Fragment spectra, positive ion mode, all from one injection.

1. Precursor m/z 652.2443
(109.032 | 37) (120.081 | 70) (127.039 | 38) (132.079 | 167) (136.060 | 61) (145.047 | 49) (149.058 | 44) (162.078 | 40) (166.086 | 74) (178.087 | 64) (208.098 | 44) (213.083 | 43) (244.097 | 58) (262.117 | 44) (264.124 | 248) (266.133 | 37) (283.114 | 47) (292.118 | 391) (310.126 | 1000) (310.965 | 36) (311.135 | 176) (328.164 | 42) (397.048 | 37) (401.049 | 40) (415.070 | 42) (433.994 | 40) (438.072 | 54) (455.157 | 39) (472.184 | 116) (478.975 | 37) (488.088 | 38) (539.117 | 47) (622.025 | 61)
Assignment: C27H42NO17+; most likely C27H41NO17 as [M+H]+. No structure assigned. It comes off at 1.4 min.
Annotated peaks: 120.081: C8H10N+ | 136.060: C4H10NO4+ | 166.086: C9H12NO2+ | 178.087: C10H12NO2+ | 244.097: C14H14NO3+ | 292.118: C15H18NO5+ | 310.126: C15H20NO6+ | 311.135: C15H21NO6+• | 415.070: C13H19O15+ | 438.072: C11H20NO17+

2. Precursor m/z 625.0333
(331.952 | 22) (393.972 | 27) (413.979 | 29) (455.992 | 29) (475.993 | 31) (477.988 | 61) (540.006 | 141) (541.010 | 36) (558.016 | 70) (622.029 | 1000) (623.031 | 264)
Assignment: No confident match or formula. It comes off at 2.0 min.

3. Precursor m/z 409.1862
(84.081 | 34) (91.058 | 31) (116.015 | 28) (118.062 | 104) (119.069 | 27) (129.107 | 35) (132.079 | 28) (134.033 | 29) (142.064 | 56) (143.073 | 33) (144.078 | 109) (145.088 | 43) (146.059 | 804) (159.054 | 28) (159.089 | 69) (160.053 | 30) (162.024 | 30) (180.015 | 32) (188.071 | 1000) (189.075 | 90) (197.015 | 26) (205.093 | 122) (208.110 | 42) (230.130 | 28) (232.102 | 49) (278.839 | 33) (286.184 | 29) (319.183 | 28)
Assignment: The ion is C22H25N4O4+. Class: Indoles and derivatives. It comes off at 2.3 min.
Possible structures for C11H12N2O2 [2M+H]+ (probability): 0.30 Tryptophan, NC(Cc1c[nH]c2ccccc12)C(=O)O | 0.70 something else
Annotated peaks: 146.059: C7H6N4+• | 188.071: C11H10NO2+ | 205.093: C6H13N4O4+

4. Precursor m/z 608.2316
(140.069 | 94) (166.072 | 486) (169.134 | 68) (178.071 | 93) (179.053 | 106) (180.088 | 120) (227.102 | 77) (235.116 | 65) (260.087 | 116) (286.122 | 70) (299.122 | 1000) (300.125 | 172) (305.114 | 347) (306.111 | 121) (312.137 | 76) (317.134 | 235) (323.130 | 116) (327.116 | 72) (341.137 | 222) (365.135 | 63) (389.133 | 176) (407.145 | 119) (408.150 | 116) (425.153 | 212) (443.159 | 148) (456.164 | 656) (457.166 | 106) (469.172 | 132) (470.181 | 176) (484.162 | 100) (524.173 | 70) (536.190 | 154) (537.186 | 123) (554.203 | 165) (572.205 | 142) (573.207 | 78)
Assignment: Formula only (level 4): C29H28F3N9O3, [M+H]+. It comes off at 2.6 min.
Annotated peaks: 166.072: C6H8N5O+ | 169.134: C9H17N2O+ | 178.071: C7H8N5O+ | 179.053: C5H6F3N4+ | 235.116: C9H14F3N4+ | 470.181: C27H20N9+ loss of C2H9F3O3 | 537.186: C27H24F3N6O3+ loss of C2H5N3 | 554.203: C29H23F3N9+ loss of 3 H2O | 572.205: C29H26F2N8O3+•

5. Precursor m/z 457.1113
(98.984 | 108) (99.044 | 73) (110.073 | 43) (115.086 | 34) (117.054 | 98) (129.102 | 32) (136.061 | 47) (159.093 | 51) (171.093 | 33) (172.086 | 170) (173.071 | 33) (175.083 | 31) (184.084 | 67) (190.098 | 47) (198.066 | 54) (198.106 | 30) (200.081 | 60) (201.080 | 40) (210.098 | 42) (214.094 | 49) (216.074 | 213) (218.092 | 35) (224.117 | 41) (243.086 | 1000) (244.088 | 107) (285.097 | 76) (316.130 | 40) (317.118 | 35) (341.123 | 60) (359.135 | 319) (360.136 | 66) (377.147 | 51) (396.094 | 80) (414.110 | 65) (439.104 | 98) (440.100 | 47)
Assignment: C17H21N4O9P, [M+H]+: flavin mononucleotide or an isomer (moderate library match). Cc1cc2nc3c(O)nc(=O)nc-3n(CC(O)C(O)C(O)COP(=O)(O)O)c2cc1C. Belongs to Flavin nucleotides. It comes off at 3.0 min.
Annotated peaks: 99.044: C5H7O2+ | 117.054: C5H9O3+ | 172.086: C10H10N3+ | 200.081: C11H10N3O+ | 216.074: C4H15N3O5P+ | 218.092: C11H12N3O2+ | 224.117: C14H14N3+ | 316.130: C16H18N3O4+ loss of CH4NO5P | 359.135: C17H19N4O5+ loss of H3PO4 | 396.094: C16H19N3O7P+ loss of CH3NO2

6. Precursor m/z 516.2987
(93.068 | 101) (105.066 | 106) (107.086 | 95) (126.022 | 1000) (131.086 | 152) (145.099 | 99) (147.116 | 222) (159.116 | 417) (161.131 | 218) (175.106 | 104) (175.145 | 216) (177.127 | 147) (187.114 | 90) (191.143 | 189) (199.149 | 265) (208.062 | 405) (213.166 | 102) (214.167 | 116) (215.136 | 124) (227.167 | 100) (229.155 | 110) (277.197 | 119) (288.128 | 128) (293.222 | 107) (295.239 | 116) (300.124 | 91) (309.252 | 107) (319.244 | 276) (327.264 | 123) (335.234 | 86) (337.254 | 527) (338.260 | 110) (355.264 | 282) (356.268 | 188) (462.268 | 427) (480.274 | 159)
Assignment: C26H46NO7S+; most likely C26H45NO7S as [M+H]+. No structure assigned. Class: Steroids and steroid derivatives. It comes off at 4.3 min.
Possible structures for C26H45NO7S [M+H]+ (probability): 0.30 taurohyocholic acid, CC(CCC(=O)NCCS(=O)(=O)O)C1CCC2C3C(O)C(O)C4CC(O)CCC4(C)C3CCC12C | 0.05 CC(CCC(=O)NCCS(=O)(=O)O)C1CCC2C3(O)CCC4CC(O)CCC4(C)C3CC(O)C12C | 0.03 CC(CCC(=O)NCCS(=O)(=O)O)C1CCC2C3CC(O)C4CC(O)CCC4(C)C3CC(O)C12C | 0.62 something else
Annotated peaks: 107.086: C8H11+ | 126.022: C2H8NO3S+ | 131.086: C10H11+ | 147.116: C11H15+ | 159.116: C12H15+ | 177.127: C12H17O+ | 187.114: C10H19OS+ | 191.143: C13H19O+ | 213.166: C13H25S+ | 277.197: C18H29S+ | 300.124: C14H22NO4S+ | 319.244: C21H35S+ loss of C5H11NO7 | 337.254: C21H37OS+ loss of C5H9NO6 | 338.260: C24H34O+• | 356.268: C24H36O2+• | 480.274: C26H42NO5S+ loss of 2 H2O

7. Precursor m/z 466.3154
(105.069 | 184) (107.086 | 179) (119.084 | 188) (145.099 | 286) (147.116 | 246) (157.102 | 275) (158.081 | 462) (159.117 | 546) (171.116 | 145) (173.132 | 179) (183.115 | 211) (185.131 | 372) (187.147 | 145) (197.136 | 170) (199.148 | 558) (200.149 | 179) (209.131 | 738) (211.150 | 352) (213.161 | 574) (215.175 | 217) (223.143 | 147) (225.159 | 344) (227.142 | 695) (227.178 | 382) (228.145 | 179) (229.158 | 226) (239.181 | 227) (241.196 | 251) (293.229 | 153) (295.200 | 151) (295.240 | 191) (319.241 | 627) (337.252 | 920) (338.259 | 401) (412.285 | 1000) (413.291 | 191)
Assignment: C26H43NO6, seen as [M+H]+. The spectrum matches glycocholic acid, OC1CC2C(C(O)CC3CC(O)CCC32C)C2CCC(C(C)CCC(=O)NCC(=O)O)C12C (MSI level 2). Class: Lipids and lipid-like molecules / Steroids and steroid derivatives. It comes off at 5.0 min.
Annotated peaks: 105.069: C8H9+ | 107.086: C8H11+ | 147.116: C11H15+ | 158.081: C7H12NO3+ (piece *C(C)CCC(=O)NCC(=O)O) | 159.117: C12H15+ | 171.116: C13H15+ | 173.132: C13H17+ | 185.131: C14H17+ | 187.147: C14H19+ | 199.148: C15H19+ | 209.131: C16H17+ | 227.142: C16H19O+ | 227.178: C17H23+ | 229.158: C16H21O+ | 319.241: C24H31+ loss of C2H13NO6 | 337.252: C24H33O+ loss of C2H11NO5 | 338.259: C24H34O+• | 412.285: C26H38NO3+ loss of 3 H2O

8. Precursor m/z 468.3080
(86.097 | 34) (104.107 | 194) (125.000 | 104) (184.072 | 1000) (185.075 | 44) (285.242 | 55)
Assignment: Level 3: LPC 14:0 | C22H46NO7P | [M+H]+. The spectrum gives chain length, not branching or attachment site. It comes off at 6.0 min.
Annotated peaks: 104.107: C5H14NO+ | 125.000: C2H6O4P+ | 184.072: C5H15NO4P+ | 285.242: C17H33O3+ loss of C5H14NO4P

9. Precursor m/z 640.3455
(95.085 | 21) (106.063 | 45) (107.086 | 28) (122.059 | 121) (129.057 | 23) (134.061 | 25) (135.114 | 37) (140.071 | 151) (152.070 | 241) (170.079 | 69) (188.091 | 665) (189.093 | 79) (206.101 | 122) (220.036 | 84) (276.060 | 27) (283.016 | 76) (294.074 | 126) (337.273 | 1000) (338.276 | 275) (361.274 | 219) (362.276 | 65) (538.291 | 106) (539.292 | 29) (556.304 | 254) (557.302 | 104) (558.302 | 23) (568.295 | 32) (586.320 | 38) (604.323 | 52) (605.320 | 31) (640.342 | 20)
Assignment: C29H55NO12P+; most likely C29H54NO12P as [M+H]+. No structure assigned. Class: Glycerophospholipids. It comes off at 6.2 min.
Possible structures for C29H54NO12P [M+H]+ (probability): 0.44 CCCCCC=CCC=CCCCCCCCC(=O)OCC(O)COP(=O)(O)OCCNCC1(O)OCC(O)C(O)C1O | 0.27 CCCCCC=CCC=CCCCCCCCC(=O)OC(CO)COP(=O)(O)OCCNCC1(O)OCC(O)C(O)C1O | 0.06 Hexosyl LPE 18:2, CCCCCC=CCC=CCCCCCCCC(=O)OC(CO)COP(=O)(O)OCCNC1OC(CO)C(O)C(O)C1O | 0.23 something else
Annotated peaks: 122.059: C7H8NO+ | 140.071: C7H10NO2+ | 152.070: C8H10NO2+ | 188.091: C8H14NO4+ | 206.101: C8H16NO5+ | 220.036: C7H11NO5P+ | 294.074: C17H12NO4+ | 337.273: C21H37O3+ | 361.274: C23H37O3+ | 538.291: C28H45NO7P+ loss of CH10O5 | 556.304: C28H47NO8P+ loss of CH8O4 | 604.323: C29H51NO10P+ loss of 2 H2O | 640.342: C29H55NO12P+ (precursor)

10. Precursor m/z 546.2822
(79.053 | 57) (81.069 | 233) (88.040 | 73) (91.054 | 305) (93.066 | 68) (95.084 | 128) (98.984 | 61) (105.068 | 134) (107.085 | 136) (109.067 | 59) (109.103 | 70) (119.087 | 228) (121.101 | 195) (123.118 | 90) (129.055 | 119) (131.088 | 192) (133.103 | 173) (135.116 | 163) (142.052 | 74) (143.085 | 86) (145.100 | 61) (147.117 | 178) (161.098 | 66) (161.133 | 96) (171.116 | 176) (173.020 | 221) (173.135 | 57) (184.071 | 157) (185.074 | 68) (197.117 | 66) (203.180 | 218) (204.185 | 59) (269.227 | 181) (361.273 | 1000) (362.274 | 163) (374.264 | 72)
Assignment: The ion is C26H45NO9P+. Class: Glycerophospholipids. It comes off at 6.3 min.
Annotated peaks: 79.053: C6H7+ | 81.069: C6H9+ | 88.040: C3H6NO2+ | 91.054: C7H7+ | 98.984: H4O4P+ | 107.085: C8H11+ | 121.101: C9H13+ | 129.055: C6H9O3+ | 135.116: C10H15+ | 143.085: C11H11+ | 147.117: C11H15+ | 161.133: C12H17+ | 171.116: C13H15+ | 173.020: C3H10O6P+ | 197.117: C11H17O3+ | 203.180: C15H23+ | 269.227: C20H29+ | 361.273: C23H37O3+ loss of C3H8NO6P

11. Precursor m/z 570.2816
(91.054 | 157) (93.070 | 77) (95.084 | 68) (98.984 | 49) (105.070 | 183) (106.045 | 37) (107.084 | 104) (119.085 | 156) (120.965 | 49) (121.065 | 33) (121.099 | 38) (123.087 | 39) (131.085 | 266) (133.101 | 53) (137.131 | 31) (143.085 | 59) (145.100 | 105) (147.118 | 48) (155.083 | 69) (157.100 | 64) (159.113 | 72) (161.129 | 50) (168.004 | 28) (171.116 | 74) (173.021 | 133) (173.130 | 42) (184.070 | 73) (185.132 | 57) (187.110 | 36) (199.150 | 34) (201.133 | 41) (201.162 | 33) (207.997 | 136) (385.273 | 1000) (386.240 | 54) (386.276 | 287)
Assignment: Tentative: LPS 22:6 (C28H44NO9P, [M+H]+). Belongs to lysophosphatidylserine. It comes off at 6.3 min.
Annotated peaks: 91.054: C7H7+ | 93.070: C7H9+ | 95.084: C7H11+ | 98.984: H4O4P+ | 105.070: C8H9+ | 107.084: C8H11+ | 119.085: C9H11+ | 131.085: C10H11+ | 133.101: C10H13+ | 143.085: C11H11+ | 145.100: C11H13+ | 157.100: C12H13+ | 171.116: C13H15+ | 173.021: C3H10O6P+ | 185.132: C14H17+ | 385.273: C25H37O3+ loss of C3H8NO6P

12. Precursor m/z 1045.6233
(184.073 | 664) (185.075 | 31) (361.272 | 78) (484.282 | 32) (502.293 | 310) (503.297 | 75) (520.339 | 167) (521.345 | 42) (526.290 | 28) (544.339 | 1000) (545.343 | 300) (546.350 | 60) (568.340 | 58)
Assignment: No confident match or formula. It comes off at 6.4 min.

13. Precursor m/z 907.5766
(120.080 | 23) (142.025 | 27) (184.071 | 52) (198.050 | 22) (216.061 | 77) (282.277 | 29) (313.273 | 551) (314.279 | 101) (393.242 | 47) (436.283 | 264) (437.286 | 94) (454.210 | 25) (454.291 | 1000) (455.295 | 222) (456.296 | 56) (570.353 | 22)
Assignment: The ion is C42H89N2O14P2+. Class: Glycerophospholipids. It comes off at 6.6 min.
Annotated peaks: 313.273: C19H37O3+ | 454.291: C21H45NO7P+

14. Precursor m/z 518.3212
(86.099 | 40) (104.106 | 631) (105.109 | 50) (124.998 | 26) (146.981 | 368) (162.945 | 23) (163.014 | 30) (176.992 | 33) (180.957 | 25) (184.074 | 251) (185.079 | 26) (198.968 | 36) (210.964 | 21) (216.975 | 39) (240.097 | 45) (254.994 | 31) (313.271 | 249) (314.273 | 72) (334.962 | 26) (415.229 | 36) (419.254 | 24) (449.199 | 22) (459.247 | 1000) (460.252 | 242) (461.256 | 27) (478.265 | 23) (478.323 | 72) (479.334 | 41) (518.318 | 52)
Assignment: C24H50NO7P, [M+Na]+: LPC 16:0 or an isomer (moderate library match). Compound class: lysophosphatidylcholine. It comes off at 6.7 min.
Annotated peaks: 104.106: C5H14NO+ | 146.981: C2H5NaO4P+ | 176.992: C3H7NaO5P+ | 313.271: C19H37O3+ | 459.247: C21H41NaO7P+ loss of C3H9N | 518.318: C24H50NNaO7P+ (precursor)

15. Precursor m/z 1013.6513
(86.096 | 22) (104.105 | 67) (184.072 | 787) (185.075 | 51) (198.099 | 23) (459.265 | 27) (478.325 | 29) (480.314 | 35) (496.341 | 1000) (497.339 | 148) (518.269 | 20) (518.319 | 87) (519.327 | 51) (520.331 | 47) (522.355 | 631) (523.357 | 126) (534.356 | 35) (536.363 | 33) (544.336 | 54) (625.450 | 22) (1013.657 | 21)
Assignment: The ion is C48H100N2NaO14P2+. Class: Glycerophospholipids. It comes off at 6.7 min.

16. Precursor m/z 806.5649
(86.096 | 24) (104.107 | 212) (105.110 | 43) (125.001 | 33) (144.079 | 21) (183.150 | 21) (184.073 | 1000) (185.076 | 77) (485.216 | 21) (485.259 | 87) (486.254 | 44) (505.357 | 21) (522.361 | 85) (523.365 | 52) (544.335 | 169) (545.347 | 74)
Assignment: Fragments are those of a phosphatidylcholine. Mass fits PC 38:6, C46H80NO8P, as [M+H]+. It comes off at 6.8 min.
Annotated peaks: 104.107: C5H14NO+ | 184.073: C5H15NO4P+ | 544.335: C28H51NO7P+

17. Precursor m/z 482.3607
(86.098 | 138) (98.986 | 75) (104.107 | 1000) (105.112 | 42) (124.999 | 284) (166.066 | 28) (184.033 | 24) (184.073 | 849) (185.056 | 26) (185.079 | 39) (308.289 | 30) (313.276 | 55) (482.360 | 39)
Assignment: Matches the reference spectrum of LPC O-16:0: C24H52NO6P, ion [M+H]+. (ether lysophosphatidylcholine). It comes off at 6.8 min.
Annotated peaks: 104.107: C5H14NO+ | 124.999: C2H6O4P+ | 184.073: C5H15NO4P+ | 482.360: C24H53NO6P+ (precursor)

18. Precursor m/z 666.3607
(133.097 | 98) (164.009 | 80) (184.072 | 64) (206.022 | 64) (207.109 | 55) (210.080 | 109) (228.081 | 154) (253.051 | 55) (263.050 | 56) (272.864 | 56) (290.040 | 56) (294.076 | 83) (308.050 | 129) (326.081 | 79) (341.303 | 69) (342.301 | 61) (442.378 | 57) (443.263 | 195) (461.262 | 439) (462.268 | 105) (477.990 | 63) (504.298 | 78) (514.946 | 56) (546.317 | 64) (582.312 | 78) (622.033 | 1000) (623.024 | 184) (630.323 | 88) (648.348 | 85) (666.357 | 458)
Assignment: Unknown. It comes off at 6.9 min.

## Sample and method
Sample origin: Mus musculus
MS platform: maXis
Study design: Mouse liver extracts from antibiotic-treated mice that were gavaged with bile acids (glycocholic, taurocholic and amino acid-conjugated cholic acids). The study looks at bile acid conjugates in the liver.
Material: liver
Treatment: antibiotics and bile acid gavage
Data set: Antibiotic Mice Liver data
